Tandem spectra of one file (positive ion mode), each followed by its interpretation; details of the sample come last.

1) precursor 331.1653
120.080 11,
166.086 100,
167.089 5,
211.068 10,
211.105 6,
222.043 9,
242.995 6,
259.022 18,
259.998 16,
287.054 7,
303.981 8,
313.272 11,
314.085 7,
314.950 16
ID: The ion is C18H23N2O4+. CE 35.
Peaks:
120.080 C8H10N+
166.086 C9H12NO2+

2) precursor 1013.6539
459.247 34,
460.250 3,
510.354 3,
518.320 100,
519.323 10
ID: The ion is C48H100N2NaO14P2+. Class: Glycerophospholipids. CE 35.

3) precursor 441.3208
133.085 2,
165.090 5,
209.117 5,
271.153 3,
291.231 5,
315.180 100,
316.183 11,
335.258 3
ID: Ion C25H45O6+, likely [M+H]+ of C25H44O6; structure open. Class: Benzene and substituted derivatives. CE 35.
Possible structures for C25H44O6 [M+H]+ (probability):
CCCCCCC(C)(C)c1ccc(OCCOCCOCCOCCOCCO)cc1 (0.34)
CCCCCCCCCc1ccc(OCCOCCOCCOCCOCCO)cc1 (0.18)
something else (0.48)
Peaks:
165.090 C10H13O2+
209.117 C12H17O3+
291.231 C19H31O2+
315.180 C16H27O6+

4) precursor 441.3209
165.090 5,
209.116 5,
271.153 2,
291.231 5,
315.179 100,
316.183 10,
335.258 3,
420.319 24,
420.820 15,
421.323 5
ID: Ion C25H45O6+, likely [M+H]+ of C25H44O6; structure open. Class: Benzene and substituted derivatives. CE 35.
Possible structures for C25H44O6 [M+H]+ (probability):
CCCCCCC(C)(C)c1ccc(OCCOCCOCCOCCOCCO)cc1 (0.34)
CCCCCCCCCc1ccc(OCCOCCOCCOCCOCCO)cc1 (0.18)
something else (0.48)
Peaks:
291.231 C19H31O2+
315.179 C16H27O6+
